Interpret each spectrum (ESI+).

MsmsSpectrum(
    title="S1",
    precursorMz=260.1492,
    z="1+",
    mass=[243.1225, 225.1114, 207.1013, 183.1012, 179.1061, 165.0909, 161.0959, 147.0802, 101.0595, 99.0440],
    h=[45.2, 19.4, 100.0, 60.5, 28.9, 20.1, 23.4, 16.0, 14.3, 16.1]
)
Ion C12H22NO5+, likely [M+NH4]+ of C12H18O5; structure open. Observed at 167 s.
Candidates for C12H18O5 [M+NH4]+, with the chance of each: 0.09 O=C(O)CC1CCC2OC3CC2(CCC3O)O1 | 0.04 8-hydroxy-2,7-dimethyldeca-2,4-dienedioic acid, CC(=CC=CCC(C)C(O)CC(=O)O)C(=O)O | 0.87 something else

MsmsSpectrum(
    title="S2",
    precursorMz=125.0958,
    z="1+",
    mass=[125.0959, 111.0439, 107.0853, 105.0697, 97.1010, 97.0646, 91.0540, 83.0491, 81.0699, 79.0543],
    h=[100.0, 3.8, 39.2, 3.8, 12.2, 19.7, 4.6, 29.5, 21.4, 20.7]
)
Composition C8H13O+; not identified further. Likely class: Organooxygen compounds. Observed at 167 s.

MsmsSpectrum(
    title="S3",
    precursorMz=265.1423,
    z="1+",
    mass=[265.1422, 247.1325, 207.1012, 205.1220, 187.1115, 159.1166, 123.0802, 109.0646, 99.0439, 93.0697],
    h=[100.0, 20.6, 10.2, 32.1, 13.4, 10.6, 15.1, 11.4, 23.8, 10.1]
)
Composition C15H21O4+; not identified further. Observed at 168 s.

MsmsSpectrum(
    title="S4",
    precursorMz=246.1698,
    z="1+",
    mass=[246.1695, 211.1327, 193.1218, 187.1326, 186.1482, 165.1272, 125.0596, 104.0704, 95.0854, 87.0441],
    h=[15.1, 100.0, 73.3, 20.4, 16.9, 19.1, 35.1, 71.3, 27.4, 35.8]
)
Composition C12H24NO4+; not identified further. Observed at 168 s.

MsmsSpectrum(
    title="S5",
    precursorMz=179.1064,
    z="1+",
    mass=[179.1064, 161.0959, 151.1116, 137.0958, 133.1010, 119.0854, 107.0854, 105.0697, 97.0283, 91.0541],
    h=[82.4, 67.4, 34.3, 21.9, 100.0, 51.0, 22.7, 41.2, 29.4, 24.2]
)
Composition C11H15O2+; not identified further. May be an in-source fragment of S1. Observed at 169 s.

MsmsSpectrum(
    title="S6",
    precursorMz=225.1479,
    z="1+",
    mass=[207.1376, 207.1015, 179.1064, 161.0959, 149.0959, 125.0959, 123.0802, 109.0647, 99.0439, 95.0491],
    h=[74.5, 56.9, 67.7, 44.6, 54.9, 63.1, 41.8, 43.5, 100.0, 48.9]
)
Composition C13H21O3+; not identified further. Observed at 170 s.

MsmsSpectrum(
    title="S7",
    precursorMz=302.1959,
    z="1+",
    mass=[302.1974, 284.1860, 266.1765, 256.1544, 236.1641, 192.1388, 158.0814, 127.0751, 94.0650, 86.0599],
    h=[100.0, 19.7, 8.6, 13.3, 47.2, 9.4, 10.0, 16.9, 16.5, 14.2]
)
Ion C15H28NO5+, likely [M+H]+ of C15H27NO5; structure open. Observed at 170 s.

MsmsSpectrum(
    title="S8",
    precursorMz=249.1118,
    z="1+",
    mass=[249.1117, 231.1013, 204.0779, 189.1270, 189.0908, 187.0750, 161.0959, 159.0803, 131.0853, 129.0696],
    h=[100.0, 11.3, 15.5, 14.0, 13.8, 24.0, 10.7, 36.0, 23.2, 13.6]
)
Composition C14H17O4+; not identified further. Observed at 171 s.

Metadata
Study organism: Homo sapiens
MS platform: Q Exactive
Study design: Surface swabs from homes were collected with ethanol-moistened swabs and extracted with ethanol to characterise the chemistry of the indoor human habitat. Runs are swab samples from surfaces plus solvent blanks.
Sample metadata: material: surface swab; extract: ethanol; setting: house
Data set: Homechem LCMS data
Tags: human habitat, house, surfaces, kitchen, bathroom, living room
